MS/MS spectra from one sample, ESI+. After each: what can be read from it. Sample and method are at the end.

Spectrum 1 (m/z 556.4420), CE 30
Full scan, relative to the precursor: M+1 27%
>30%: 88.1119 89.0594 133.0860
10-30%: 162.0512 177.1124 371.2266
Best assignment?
The ion is C28H62NO9+. Class: Organooxygen compounds. Eluted at 18.2 min.
Fragment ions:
  89.0594: C4H9O2+
  133.0860: C6H13O3+
  177.1124: C8H17O4+
  371.2266: C16H35O9+ (loss of C12H27N)

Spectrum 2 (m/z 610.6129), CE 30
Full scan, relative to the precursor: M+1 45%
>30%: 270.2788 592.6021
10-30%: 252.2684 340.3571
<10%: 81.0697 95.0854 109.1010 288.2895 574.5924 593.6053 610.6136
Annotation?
C39H80NO3+; most likely C39H79NO3 as [M+H]+. No structure assigned. Class: Sphingolipids. Eluted at 18.2 min.
Fragment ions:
  252.2684: C17H34N+
  270.2788: C17H36NO+
  288.2895: C17H38NO2+
  340.3571: C22H46NO+
  574.5924: C39H76NO+ (loss of 2 H2O)
  592.6021: C39H78NO2+ (loss of H2O)
  610.6136: precursor

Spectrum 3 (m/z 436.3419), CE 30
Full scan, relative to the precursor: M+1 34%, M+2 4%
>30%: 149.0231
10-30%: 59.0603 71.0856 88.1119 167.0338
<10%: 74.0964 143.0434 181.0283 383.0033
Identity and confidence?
C26H46NO4+; most likely C26H42O4 as [M+NH4]+. No structure assigned. Class: Benzene and substituted derivatives. Eluted at 18.2 min.
Fragment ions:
  71.0856: C5H11+
  149.0231: C8H5O3+
  167.0338: C8H7O4+
Possible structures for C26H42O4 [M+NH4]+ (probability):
  Dinonyl phthalate, CCCCCCCCCOC(=O)c1ccccc1C(=O)OCCCCCCCCC 11%
  Octyl decyl phthalate, CCCCCCCCCCOC(=O)c1ccccc1C(=O)OCCCCCCCC 5%
  1-O-heptyl 2-O-undecyl benzene-1,2-dicarboxylate, CCCCCCCCCCCOC(=O)c1ccccc1C(=O)OCCCCCCC 4%
  bis(2-ethylheptyl) benzene-1,2-dicarboxylate, CCCCCC(CC)COC(=O)c1ccccc1C(=O)OCC(CC)CCCCC 3%
  other 77%

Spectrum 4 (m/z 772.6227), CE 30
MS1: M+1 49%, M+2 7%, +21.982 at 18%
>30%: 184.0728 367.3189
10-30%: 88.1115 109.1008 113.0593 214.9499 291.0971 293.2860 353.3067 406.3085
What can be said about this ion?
Level 3: PC O-36:2 | C44H86NO7P | [M+H]+. Only the total of carbons and double bonds is known. Eluted at 18.2 min.
Fragment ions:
  88.1115: C5H14N+
  109.1008: C8H13+
  113.0593: C6H9O2+
  184.0728: C5H15NO4P+
  353.3067: C25H39N+•
  367.3189: C23H43O3+
  406.3085: C28H40NO+

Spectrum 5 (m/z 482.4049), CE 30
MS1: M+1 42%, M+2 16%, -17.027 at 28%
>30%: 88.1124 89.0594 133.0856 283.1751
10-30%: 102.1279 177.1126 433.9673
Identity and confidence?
The ion is C25H56NO7+. Class: Organooxygen compounds. Eluted at 18.2 min.
Fragment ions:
  283.1751: C12H27O7+ (loss of C13H29N)

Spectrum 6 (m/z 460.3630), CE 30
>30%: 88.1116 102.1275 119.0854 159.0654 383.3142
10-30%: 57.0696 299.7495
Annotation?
The ion is C25H50NO6+. Eluted at 18.2 min.
Fragment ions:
  57.0696: C4H9+
  119.0854: C9H11+
  159.0654: C7H11O4+
  383.3142: C23H43O4+ (loss of C2H7NO2)

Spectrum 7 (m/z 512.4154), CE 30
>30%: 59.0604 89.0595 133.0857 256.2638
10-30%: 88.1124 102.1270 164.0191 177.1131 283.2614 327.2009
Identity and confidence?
The ion is C26H58NO8+. Class: Organooxygen compounds. Eluted at 18.3 min.
Fragment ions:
  89.0595: C4H9O2+
  133.0857: C6H13O3+
  256.2638: C16H34NO+
  327.2009: C14H31O8+ (loss of C12H27N)

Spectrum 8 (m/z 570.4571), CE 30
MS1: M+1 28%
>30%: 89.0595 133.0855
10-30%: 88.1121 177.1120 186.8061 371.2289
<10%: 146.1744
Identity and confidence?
The ion is C29H64NO9+. Class: Organooxygen compounds. Eluted at 18.3 min.
Fragment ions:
  89.0595: C4H9O2+
  133.0855: C6H13O3+
  177.1120: C8H17O4+

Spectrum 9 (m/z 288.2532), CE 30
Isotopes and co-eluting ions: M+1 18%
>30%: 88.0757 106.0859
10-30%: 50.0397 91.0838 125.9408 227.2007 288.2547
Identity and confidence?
Lauryl diethanolamide, CCCCCCCCCCCC(=O)N(CCO)CCO or a close isomer (C16H33NO3, [M+H]+). Class: Fatty Acyls. Eluted at 18.3 min.
Fragment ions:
  88.0757: C4H10NO+
  106.0859: C4H12NO2+ (loss of C12H22O)
  227.2007: C14H27O2+ (loss of C2H7NO)
  288.2547: precursor
Possible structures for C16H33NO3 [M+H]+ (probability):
  Lauryl diethanolamide, CCCCCCCCCCCC(=O)N(CCO)CCO 16%
  other 84%

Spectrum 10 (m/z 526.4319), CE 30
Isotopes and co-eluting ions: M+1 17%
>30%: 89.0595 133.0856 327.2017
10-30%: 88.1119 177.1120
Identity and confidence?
The ion is C27H60NO8+. Class: Organooxygen compounds. Eluted at 18.3 min.

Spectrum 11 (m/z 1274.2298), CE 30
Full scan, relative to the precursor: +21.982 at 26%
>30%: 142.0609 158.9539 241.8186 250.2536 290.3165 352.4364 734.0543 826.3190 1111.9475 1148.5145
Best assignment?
Not annotated. Eluted at 18.3 min.

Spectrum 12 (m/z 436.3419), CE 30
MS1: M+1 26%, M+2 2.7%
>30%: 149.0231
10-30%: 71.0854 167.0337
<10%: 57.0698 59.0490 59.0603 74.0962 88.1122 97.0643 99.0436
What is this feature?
C26H46NO4+; most likely C26H42O4 as [M+NH4]+. No structure assigned. Class: Benzene and substituted derivatives. Eluted at 18.3 min.
Fragment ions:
  57.0698: C4H9+
  71.0854: C5H11+
  149.0231: C8H5O3+
  167.0337: C8H7O4+

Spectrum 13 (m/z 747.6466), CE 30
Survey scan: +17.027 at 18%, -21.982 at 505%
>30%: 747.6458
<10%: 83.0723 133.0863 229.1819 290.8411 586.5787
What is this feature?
Not annotated. Eluted at 18.3 min.

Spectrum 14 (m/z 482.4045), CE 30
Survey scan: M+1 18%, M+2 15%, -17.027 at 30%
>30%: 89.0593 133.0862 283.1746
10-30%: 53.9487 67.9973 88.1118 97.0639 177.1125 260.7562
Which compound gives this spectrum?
The ion is C25H56NO7+. Class: Organooxygen compounds. Eluted at 18.4 min.
Fragment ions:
  97.0639: C6H9O+
  283.1746: C12H27O7+ (loss of C13H29N)

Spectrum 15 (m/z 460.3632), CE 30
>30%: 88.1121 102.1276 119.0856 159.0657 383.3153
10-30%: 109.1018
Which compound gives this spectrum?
The ion is C25H50NO6+. Eluted at 18.4 min.
Fragment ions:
  109.1018: C8H13+
  119.0856: C9H11+
  159.0657: C7H11O4+
  383.3153: C23H43O4+ (loss of C2H7NO2)

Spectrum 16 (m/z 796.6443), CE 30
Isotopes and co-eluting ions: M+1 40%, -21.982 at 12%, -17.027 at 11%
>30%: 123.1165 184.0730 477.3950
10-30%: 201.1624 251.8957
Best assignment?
No annotation. Eluted at 18.4 min.

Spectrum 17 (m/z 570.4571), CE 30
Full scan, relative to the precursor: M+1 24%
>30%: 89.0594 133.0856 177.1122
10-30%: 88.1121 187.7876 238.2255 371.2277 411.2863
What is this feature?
C29H64NO9+; most likely C29H60O9 as [M+NH4]+. No structure assigned. Class: Organooxygen compounds. Eluted at 18.4 min.
Fragment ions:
  89.0594: C4H9O2+
  133.0856: C6H13O3+
  177.1122: C8H17O4+
  371.2277: C16H35O9+ (loss of C13H29N)
Possible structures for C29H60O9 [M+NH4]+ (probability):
  CCCCCCCCCCCC(C)OCCOCCOCCOCCOCCOCCOCCOCCO 26%
  CCCCCCCCCCCCCOCCOCCOCCOCCOCCOCCOCCOCCO 14%
  CCCCCCCCCCC(CC)OCCOCCOCCOCCOCCOCCOCCOCCO (in silico) 4%
  CCCCCCC(CCCCCC)OCCOCCOCCOCCOCCOCCOCCOCCO (in silico) 3%
  other 53%

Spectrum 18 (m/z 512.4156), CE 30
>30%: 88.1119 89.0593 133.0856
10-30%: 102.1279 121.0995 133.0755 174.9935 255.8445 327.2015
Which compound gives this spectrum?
The ion is C26H58NO8+. Class: Organooxygen compounds. Eluted at 18.4 min.
Fragment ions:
  89.0593: C4H9O2+
  133.0856: C6H13O3+
  327.2015: C14H31O8+ (loss of C12H27N)

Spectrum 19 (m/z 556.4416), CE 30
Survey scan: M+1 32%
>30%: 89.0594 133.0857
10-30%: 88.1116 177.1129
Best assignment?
The ion is C28H62NO9+. Eluted at 18.4 min.
Fragment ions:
  89.0594: C4H9O2+
  133.0857: C6H13O3+

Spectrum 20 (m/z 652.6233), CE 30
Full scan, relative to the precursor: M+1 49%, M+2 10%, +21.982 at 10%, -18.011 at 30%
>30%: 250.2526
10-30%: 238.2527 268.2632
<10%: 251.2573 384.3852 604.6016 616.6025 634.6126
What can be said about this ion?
C41H82NO4+; most likely C41H81NO4 as [M+H]+. No structure assigned. Class: Sphingolipids. Eluted at 18.4 min.
Fragment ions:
  238.2527: C16H32N+
  250.2526: C17H32N+
  268.2632: C17H34NO+
  604.6016: C40H78NO2+ (loss of CH4O2)
  616.6025: C41H78NO2+ (loss of 2 H2O)

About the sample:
Organism or sample type: Caenorhabditis elegans
Instrument: Thermo Orbitrap ID-X Tribrid
Sample metadata: material: whole worms (day 1 adults); method: positive mode lipidomics, C18; time: day 1 adult; genotype: wild type; medium: NGM plates with OP50, 51 mM NaCl; chromatography: Reversed phase; Thermo Accucore Vanquish C18+ UHPLC (100 x 2.1mm, 1.5um)
Study: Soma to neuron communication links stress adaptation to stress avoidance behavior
